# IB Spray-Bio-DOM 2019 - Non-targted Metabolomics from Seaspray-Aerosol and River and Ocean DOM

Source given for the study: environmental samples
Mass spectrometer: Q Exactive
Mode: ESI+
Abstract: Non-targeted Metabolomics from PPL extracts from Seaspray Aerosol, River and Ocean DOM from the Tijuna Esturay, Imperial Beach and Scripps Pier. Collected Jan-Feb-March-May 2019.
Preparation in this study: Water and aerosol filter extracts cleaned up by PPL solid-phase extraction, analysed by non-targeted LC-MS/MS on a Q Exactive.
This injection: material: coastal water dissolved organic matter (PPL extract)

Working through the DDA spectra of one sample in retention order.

MsmsSpectrum(Spectrum=1, Z="1+", SelectedIonMz=293.2115, RetentionTimeS=552, peaks={293.211: (72, "precursor"), 275.201: (100, "C18H27O2+"), 275.165: 47, 121.101: (51, "C9H13+"), 119.086: (48, "C9H11+"), 109.101: (61, "C8H13+"), 107.086: (59, "C8H11+"), 95.086: (87, "C7H11+"), 93.070: (46, "C7H9+"), 81.070: (60, "C6H9+")})
Result: Ion formula C18H29O3+; adduct and structure open. (p = 1.00)

MsmsSpectrum(Spectrum=2, Z="1+", SelectedIonMz=319.2272, RetentionTimeS=552, peaks={319.228: (59, "precursor"), 301.216: (89, "C20H29O2+"), 301.180: 73, 273.187: 81, 121.101: (63, "C9H13+"), 119.086: (55, "C9H11+"), 109.101: (78, "C8H13+"), 107.086: (62, "C8H11+"), 95.086: (100, "C7H11+"), 81.070: (87, "C6H9+")})
Result: Ion formula C20H31O3+; adduct and structure open. (p = 1.00)

MsmsSpectrum(Spectrum=3, Z="1+", SelectedIonMz=616.4640, RetentionTimeS=555, peaks={291.217: (4, "C15H31O5+"), 233.175: (25, "C12H25O4+"), 175.133: (42, "C9H19O3+"), 117.091: (100, "C6H13O2+"), 117.055: (10, "C5H9O3+"), 115.076: (26, "C6H11O2+"), 101.096: (11, "C6H13O+"), 99.081: (12, "C6H11O+"), 97.065: (5, "C6H9O+"), 89.060: (5, "C4H9O2+")})
Result: PPG (10), CC(O)COC(C)COC(C)COC(C)COC(C)COC(C)COC(C)COC(C)COC(C)COC(C)CO or a close isomer (C30H62O11, [M+NH4]+). (p = 0.94).
Ranked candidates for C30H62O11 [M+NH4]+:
  PPG (10), CC(O)COC(C)COC(C)COC(C)COC(C)COC(C)COC(C)COC(C)COC(C)COC(C)CO: 0.48
  CC(O)COC(C)COC(C)COC(C)COC(C)COCC(C)OCC(C)OCC(C)OCC(C)OCC(C)O: 0.10
  none of these: 0.42

MsmsSpectrum(Spectrum=4, Z="1+", SelectedIonMz=273.1487, RetentionTimeS=557, peaks={273.149: (74, "precursor"), 255.175: 17, 255.139: (100, "C17H19O2+"), 227.179: 17, 227.144: (31, "C16H19O+"), 213.128: (9, "C15H17O+"), 209.133: (8, "C16H17+"), 180.102: 8, 157.101: (14, "C12H13+"), 95.086: (9, "C7H11+")})
Result: Ion formula C17H21O3+; adduct and structure open. (p = 1.00)

MsmsSpectrum(Spectrum=5, Z="1+", SelectedIonMz=209.1174, RetentionTimeS=558, peaks={209.117: (52, "precursor"), 191.143: 57, 163.148: 72, 149.133: 100, 135.117: (81, "C10H15+"), 121.101: (54, "C9H13+"), 107.086: (78, "C8H11+"), 95.086: (65, "C7H11+"), 93.070: (62, "C7H9+"), 81.070: (50, "C6H9+")})
Result: Ion formula C12H17O3+; adduct and structure open. (p = 1.00)

MsmsSpectrum(Spectrum=6, Z="1+", SelectedIonMz=614.4479, RetentionTimeS=561, peaks={233.175: (6, "C12H25O4+"), 175.133: (16, "C9H19O3+"), 173.118: (4, "C9H17O3+"), 117.091: (43, "C6H13O2+"), 115.076: (100, "C6H11O2+"), 101.096: 3, 99.081: 3, 97.065: (22, "C6H9O+"), 87.081: 3, 87.044: 3})
Result: Likely formula C30H60O11 ([M+NH4]+, ion C30H64NO11+). (p = 0.96).
Ranked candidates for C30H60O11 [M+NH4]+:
  CC(O)COC(C)COC(C)COC(C)COC(C)COC(C)COC(C)COC(C)COC(C)COCC1CO1 (in silico): 0.14
  CC(CO)OCC(C)OCC(C)OCC(C)OCC(C)OCC(C)OCC(C)OCC(C)OCC(C)OCC1CO1 (in silico): 0.03
  none of these: 0.83

MsmsSpectrum(Spectrum=7, Z="1+", SelectedIonMz=209.1903, RetentionTimeS=562, peaks={209.190: (100, "precursor"), 167.143: (14, "C11H19O+"), 153.127: (86, "C10H17O+"), 135.117: (41, "C10H15+"), 125.096: (42, "C8H13O+"), 121.101: (16, "C9H13+"), 109.101: (23, "C8H13+"), 107.086: (26, "C8H11+"), 95.086: (45, "C7H11+"), 83.086: (18, "C6H11+")})
Result: Ion formula C14H25O+; adduct and structure open. (p = 1.00).
Ranked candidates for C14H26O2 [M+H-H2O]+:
  2,4,7,9-Tetramethyl-5-decyne-4,7-diol, CC(C)CC(C)(O)C#CC(C)(O)CC(C)C: 0.30
  none of these: 0.70

MsmsSpectrum(Spectrum=8, Z="1+", SelectedIonMz=255.1959, RetentionTimeS=563, peaks={237.185: (100, "C15H25O2+"), 219.175: (40, "C15H23O+"), 201.164: (44, "C15H21+"), 191.180: (44, "C14H23+"), 135.117: (44, "C10H15+"), 121.101: (58, "C9H13+"), 109.101: (64, "C8H13+"), 107.086: (48, "C8H11+"), 95.086: (78, "C7H11+"), 81.070: (58, "C6H9+")})
Result: Ion formula C15H27O3+; adduct and structure open. (p = 0.99)

MsmsSpectrum(Spectrum=9, Z="1+", SelectedIonMz=413.2307, RetentionTimeS=563, peaks={343.189: (35, "C14H32O7P+"), 243.100: (100, "C8H20O6P+"), 199.073: (27, "C6H16O5P+"), 143.011: (51, "C2H8O5P+"), 125.000: (18, "C2H6O4P+"), 115.076: (11, "C6H11O2+"), 101.096: (32, "C6H13O+"), 98.984: (42, "H4O4P+"), 95.086: (11, "C7H11+"), 83.086: (26, "C6H11+")})
Result: Likely formula C18H37O8P ([M+H]+, ion C18H38O8P+). Class: Organic phosphoric acids and derivatives. (p = 0.93)

MsmsSpectrum(Spectrum=10, Z="1+", SelectedIonMz=191.1797, RetentionTimeS=563, peaks={191.180: (33, "precursor"), 173.096: 9, 149.133: (12, "C11H17+"), 135.117: (100, "C10H15+"), 121.101: (31, "C9H13+"), 119.086: (12, "C9H11+"), 109.101: (8, "C8H13+"), 107.086: (27, "C8H11+"), 93.070: (12, "C7H9+"), 83.086: (17, "C6H11+")})
Result: Ion formula C14H23+; adduct and structure open. (p = 1.00)

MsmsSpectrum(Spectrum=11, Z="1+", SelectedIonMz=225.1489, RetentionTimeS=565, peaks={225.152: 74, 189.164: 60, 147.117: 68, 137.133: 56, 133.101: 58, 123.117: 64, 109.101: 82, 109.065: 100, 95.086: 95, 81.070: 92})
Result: Not annotated.

MsmsSpectrum(Spectrum=12, Z="1+", SelectedIonMz=718.5320, RetentionTimeS=567, peaks={272.259: (22, "C16H34NO2+"), 233.175: (8, "C12H25O4+"), 219.159: (10, "C11H23O4+"), 175.133: (24, "C9H19O3+"), 161.118: (42, "C8H17O3+"), 117.091: (71, "C6H13O2+"), 115.076: (14, "C6H11O2+"), 103.076: (100, "C5H11O2+"), 101.060: (12, "C5H9O2+"), 99.081: (6, "C6H11O+")})
Result: Ion formula C35H76NO13+; adduct and structure open. (p = 0.93)

MsmsSpectrum(Spectrum=13, Z="1+", SelectedIonMz=287.1643, RetentionTimeS=569, peaks={287.165: (100, "precursor"), 269.154: (73, "C18H21O2+"), 241.159: (26, "C17H21O+"), 227.143: (48, "C16H19O+"), 223.149: (12, "C17H19+"), 199.148: (9, "C15H19+"), 109.101: (12, "C8H13+"), 107.086: (9, "C8H11+"), 95.086: (16, "C7H11+"), 81.070: (12, "C6H9+")})
Result: Ion formula C18H23O3+; adduct and structure open. (p = 1.00)

MsmsSpectrum(Spectrum=14, Z="1+", SelectedIonMz=309.2063, RetentionTimeS=569, peaks={291.232: 53, 291.196: (94, "C18H27O3+"), 273.185: (88, "C18H25O2+"), 265.069: 59, 121.101: (66, "C9H13+"), 109.101: (78, "C8H13+"), 107.086: (68, "C8H11+"), 95.086: (100, "C7H11+"), 93.070: (53, "C7H9+"), 81.070: (78, "C6H9+")})
Result: Ion formula C18H29O4+; adduct and structure open. (p = 1.00)

MsmsSpectrum(Spectrum=15, Z="1+", SelectedIonMz=419.2433, RetentionTimeS=570, peaks={401.231: 37, 373.238: (40, "C23H33O4+"), 355.227: (100, "C23H31O3+"), 327.233: (72, "C22H31O2+"), 309.222: (29, "C22H29O+"), 125.096: (30, "C8H13O+"), 121.101: (33, "C9H13+"), 109.101: (29, "C8H13+"), 107.086: (30, "C8H11+"), 95.086: (34, "C7H11+")})
Result: Ion formula C24H35O6+; adduct and structure open. (p = 1.00)

MsmsSpectrum(Spectrum=16, Z="1+", SelectedIonMz=323.2220, RetentionTimeS=573, peaks={305.211: (58, "C19H29O3+"), 287.201: (67, "C19H27O2+"), 135.117: (47, "C10H15+"), 123.117: (50, "C9H15+"), 121.101: (60, "C9H13+"), 119.086: (49, "C9H11+"), 109.101: (73, "C8H13+"), 107.086: (61, "C8H11+"), 95.086: (100, "C7H11+"), 81.070: (73, "C6H9+")})
Result: Ion formula C19H31O4+; adduct and structure open. (p = 0.99)

MsmsSpectrum(Spectrum=17, Z="1+", SelectedIonMz=688.4847, RetentionTimeS=573, peaks={189.112: (6, "C9H17O4+"), 175.133: (5, "C9H19O3+"), 131.070: (100, "C6H11O3+"), 117.091: (12, "C6H13O2+"), 115.076: 3, 103.075: (15, "C5H11O2+")})
Result: Likely formula C33H66O13 ([M+NH4]+, ion C33H70NO13+). (p = 0.98).
Ranked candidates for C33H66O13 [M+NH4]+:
  CC(O)COC(C)COC(C)COC(C)COC(C)COC(C)COC(C)COC(C)COC(C)COC(C)COC(C)C(=O)O (in silico): 0.12
  CC(O)COC(C)COC(C)COC(C)COC(C)COC(C)COC(C)COC(C)COC(C)COC(C)COCCC(=O)O: 0.06
  none of these: 0.82

MsmsSpectrum(Spectrum=18, Z="1+", SelectedIonMz=229.1802, RetentionTimeS=574, peaks={197.154: (92, "C12H21O2+"), 169.159: (22, "C11H21O+"), 155.143: (100, "C10H19O+"), 141.091: (77, "C8H13O2+"), 137.133: (45, "C10H17+"), 123.081: (40, "C8H11O+"), 102.128: 13, 95.086: (45, "C7H11+"), 83.086: (14, "C6H11+"), 81.070: (18, "C6H9+")})
Result: Likely formula C13H24O3 ([M+H]+, ion C13H25O3+). (p = 0.98)

MsmsSpectrum(Spectrum=19, Z="1+", SelectedIonMz=197.1538, RetentionTimeS=575, peaks={197.154: (100, "precursor"), 161.133: (30, "C12H17+"), 151.148: (27, "C11H19+"), 141.091: (36, "C8H13O2+"), 137.133: (71, "C10H17+"), 123.117: (28, "C9H15+"), 123.081: (42, "C8H11O+"), 109.101: (37, "C8H13+"), 95.086: (85, "C7H11+"), 81.070: (47, "C6H9+")})
Result: Ion formula C12H21O2+; adduct and structure open. (p = 1.00)

MsmsSpectrum(Spectrum=20, Z="1+", SelectedIonMz=347.2220, RetentionTimeS=575, peaks={347.221: (33, "precursor"), 315.196: (100, "C20H27O3+"), 269.190: (25, "C19H25O+"), 251.180: (24, "C19H23+"), 185.081: (15, "C9H13O4+"), 129.018: (39, "C5H5O4+"), 121.101: (15, "C9H13+"), 109.101: (13, "C8H13+"), 107.086: (13, "C8H11+"), 95.086: (16, "C7H11+")})
Result: Likely formula C21H30O4 ([M+H]+, ion C21H31O4+). (p = 0.93)

MsmsSpectrum(Spectrum=21, Z="1+", SelectedIonMz=270.2066, RetentionTimeS=575, peaks={270.208: (4, "precursor"), 252.110: 2, 167.143: 2, 139.148: (39, "C10H19+"), 104.071: (6, "C4H10NO2+"), 97.101: (12, "C7H13+"), 83.086: (100, "C6H11+"), 81.070: (15, "C6H9+")})
Result: Ion formula C15H28NO3+; adduct and structure open. Class: Carboxylic acids and derivatives. (p = 1.00)

MsmsSpectrum(Spectrum=22, Z="1+", SelectedIonMz=412.3275, RetentionTimeS=577, peaks={395.301: (20, "C20H43O7+"), 394.244: 10, 394.195: 10, 177.112: (12, "C8H17O4+"), 133.086: 41, 121.101: (12, "C9H13+"), 109.101: (12, "C8H13+"), 95.086: (20, "C7H11+"), 89.060: (100, "C4H9O2+"), 81.070: (13, "C6H9+")})
Result: Likely formula C20H42O7 ([M+NH4]+, ion C20H46NO7+). (p = 0.95).
Ranked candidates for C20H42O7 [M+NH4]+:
  CCCCCCCCOCCOCCOCCOCCOCCOCCO: 0.43
  none of these: 0.57

MsmsSpectrum(Spectrum=23, Z="1+", SelectedIonMz=295.1907, RetentionTimeS=578, peaks={277.217: 89, 221.117: (66, "C13H17O3+"), 165.018: 63, 133.101: 58, 121.101: (69, "C9H13+"), 109.101: (76, "C8H13+"), 107.086: (70, "C8H11+"), 95.086: (100, "C7H11+"), 93.070: (57, "C7H9+"), 81.070: (81, "C6H9+")})
Result: Ion formula C17H27O4+; adduct and structure open. (p = 0.99)

MsmsSpectrum(Spectrum=24, Z="1+", SelectedIonMz=275.1757, RetentionTimeS=579, peaks={257.154: 6, 229.159: 2, 227.143: 3, 182.118: (75, "C10H16NO2+"), 174.055: (19, "C10H8NO2+"), 146.060: 3, 102.128: (8, "C6H16N+"), 98.024: (100, "C4H4NO2+"), 85.101: (22, "C6H13+")})
Result: Likely formula C16H22N2O2 ([M+H]+, ion C16H23N2O2+). (p = 0.97)

MsmsSpectrum(Spectrum=25, Z="1+", SelectedIonMz=482.3694, RetentionTimeS=579, peaks={215.164: (8, "C12H23O3+"), 183.175: (10, "C12H23O+"), 175.133: (9, "C9H19O3+"), 157.123: (100, "C9H17O2+"), 117.091: (17, "C6H13O2+"), 115.076: (35, "C6H11O2+"), 101.096: (10, "C6H13O+"), 99.081: (33, "C6H11O+"), 97.065: (7, "C6H9O+"), 81.070: (13, "C6H9+")})
Result: Likely formula C24H48O8 ([M+NH4]+, ion C24H52NO8+). (p = 0.94)

MsmsSpectrum(Spectrum=26, Z="1+", SelectedIonMz=382.3168, RetentionTimeS=579, peaks={365.291: (21, "C19H41O6+"), 265.144: 18, 173.154: (100, "C10H21O2+"), 117.091: (46, "C6H13O2+"), 117.055: (14, "C5H9O3+"), 115.112: (68, "C7H15O+"), 103.076: (17, "C5H11O2+"), 103.039: (22, "C4H7O3+"), 101.096: (8, "C6H13O+"), 89.060: (10, "C4H9O2+")})
Result: Likely formula C19H40O6 ([M+NH4]+, ion C19H44NO6+). (p = 0.95)

MsmsSpectrum(Spectrum=27, Z="1+", SelectedIonMz=288.2537, RetentionTimeS=582, peaks={288.254: (17, "precursor"), 270.243: 4, 227.201: (29, "C14H27O2+"), 106.086: (100, "C4H12NO2+"), 88.076: (62, "C4H10NO+")})
Result: Lauryl diethanolamide, CCCCCCCCCCCC(=O)N(CCO)CCO or a close isomer (C16H33NO3, [M+H]+). (p = 0.99).
Ranked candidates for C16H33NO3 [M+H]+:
  Lauryl diethanolamide, CCCCCCCCCCCC(=O)N(CCO)CCO: 0.16
  none of these: 0.84

MsmsSpectrum(Spectrum=28, Z="1+", SelectedIonMz=335.2221, RetentionTimeS=583, peaks={317.212: (55, "C20H29O3+"), 299.201: (50, "C20H27O2+"), 289.216: (51, "C19H29O2+"), 127.076: (100, "C7H11O2+"), 121.101: (53, "C9H13+"), 109.101: (61, "C8H13+"), 107.086: (50, "C8H11+"), 99.081: (53, "C6H11O+"), 95.086: (86, "C7H11+"), 81.070: (69, "C6H9+")})
Result: Likely formula C20H30O4 ([M+H]+, ion C20H31O4+). (p = 0.84).
Ranked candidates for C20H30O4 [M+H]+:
  CC1(C(=O)O)CCCC2(C)C3CCC4CC3(CCC12)CC4C(=O)O: 0.06
  Agathic acid, C=C1CCC2C(C)(C(=O)O)CCCC2(C)C1CCC(C)=CC(=O)O: 0.04
  none of these: 0.90

MsmsSpectrum(Spectrum=29, Z="1+", SelectedIonMz=293.2113, RetentionTimeS=583, peaks={293.211: (71, "precursor"), 275.201: (100, "C18H27O2+"), 135.117: (42, "C10H15+"), 123.117: (40, "C9H15+"), 121.101: (52, "C9H13+"), 109.101: (70, "C8H13+"), 107.086: (55, "C8H11+"), 95.086: (87, "C7H11+"), 93.070: (42, "C7H9+"), 81.070: (72, "C6H9+")})
Result: Ion formula C18H29O3+; adduct and structure open. (p = 1.00)

MsmsSpectrum(Spectrum=30, Z="1+", SelectedIonMz=267.1958, RetentionTimeS=583, peaks={249.185: (100, "C16H25O2+"), 203.180: (53, "C15H23+"), 189.164: (39, "C14H21+"), 147.117: (40, "C11H15+"), 133.101: 44, 121.101: (46, "C9H13+"), 109.101: (61, "C8H13+"), 107.086: (45, "C8H11+"), 95.086: (81, "C7H11+"), 81.070: (56, "C6H9+")})
Result: Ion formula C16H27O3+; adduct and structure open. (p = 1.00)

MsmsSpectrum(Spectrum=31, Z="1+", SelectedIonMz=279.1959, RetentionTimeS=583, peaks={279.197: (51, "precursor"), 261.186: (99, "C17H25O2+"), 261.150: 64, 215.180: (48, "C16H23+"), 121.101: (54, "C9H13+"), 119.086: (48, "C9H11+"), 109.101: (72, "C8H13+"), 107.086: (62, "C8H11+"), 95.086: (100, "C7H11+"), 81.070: (75, "C6H9+")})
Result: Ion formula C17H27O3+; adduct and structure open. (p = 0.99)

MsmsSpectrum(Spectrum=32, Z="1+", SelectedIonMz=311.2220, RetentionTimeS=585, peaks={293.212: (52, "C18H29O3+"), 275.201: (100, "C18H27O2+"), 265.217: (40, "C17H29O2+"), 135.117: (40, "C10H15+"), 123.117: (41, "C9H15+"), 121.101: (49, "C9H13+"), 109.101: (73, "C8H13+"), 107.086: (44, "C8H11+"), 95.086: (87, "C7H11+"), 81.070: (69, "C6H9+")})
Result: Ion formula C18H31O4+; adduct and structure open. (p = 1.00)

MsmsSpectrum(Spectrum=33, Z="1+", SelectedIonMz=307.2274, RetentionTimeS=588, peaks={307.227: (59, "precursor"), 289.217: (86, "C19H29O2+"), 289.181: 44, 133.101: 44, 123.117: (45, "C9H15+"), 121.101: (56, "C9H13+"), 109.101: (79, "C8H13+"), 107.086: (63, "C8H11+"), 95.086: (100, "C7H11+"), 81.070: (78, "C6H9+")})
Result: Ion formula C19H31O3+; adduct and structure open. (p = 1.00)

MsmsSpectrum(Spectrum=34, Z="1+", SelectedIonMz=210.1856, RetentionTimeS=588, peaks={210.186: (100, "precursor"), 128.107: (69, "C7H14NO+"), 83.086: (20, "C6H11+")})
Result: Ion formula C13H24NO+; adduct and structure open. (p = 1.00).
Ranked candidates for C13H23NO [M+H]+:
  N,N-dicyclohexylformamide, O=CN(C1CCCCC1)C1CCCCC1: 0.22
  N-cyclohexylcyclohexanecarboxamide, O=C(NC1CCCCC1)C1CCCCC1: 0.05
  none of these: 0.73

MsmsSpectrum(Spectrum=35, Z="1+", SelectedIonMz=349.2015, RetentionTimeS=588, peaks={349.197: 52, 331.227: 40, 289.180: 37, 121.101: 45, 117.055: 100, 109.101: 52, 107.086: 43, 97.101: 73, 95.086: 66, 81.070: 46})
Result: Unassigned.

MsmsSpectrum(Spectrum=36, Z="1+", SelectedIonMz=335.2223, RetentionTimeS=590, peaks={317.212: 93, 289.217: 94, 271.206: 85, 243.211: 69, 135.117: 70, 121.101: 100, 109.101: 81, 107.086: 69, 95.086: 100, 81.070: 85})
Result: Unknown.

MsmsSpectrum(Spectrum=37, Z="1+", SelectedIonMz=281.2115, RetentionTimeS=590, peaks={281.212: (38, "precursor"), 263.201: (100, "C17H27O2+"), 217.196: (42, "C16H25+"), 147.117: (40, "C11H15+"), 121.101: (48, "C9H13+"), 109.101: (63, "C8H13+"), 107.086: (45, "C8H11+"), 95.086: (80, "C7H11+"), 83.086: (41, "C6H11+"), 81.070: (57, "C6H9+")})
Result: Ion formula C17H29O3+; adduct and structure open. (p = 1.00)

MsmsSpectrum(Spectrum=38, Z="1+", SelectedIonMz=630.4800, RetentionTimeS=592, peaks={447.349: 3, 233.175: (11, "C12H25O4+"), 230.248: (34, "C14H32NO+"), 175.133: (36, "C9H19O3+"), 131.107: (6, "C7H15O2+"), 117.091: (100, "C6H13O2+"), 115.076: (12, "C6H11O2+"), 101.096: (6, "C6H13O+"), 99.081: (6, "C6H11O+"), 89.060: 3})
Result: Ion formula C31H68NO11+; adduct and structure open. Class: Organooxygen compounds. (p = 0.96)
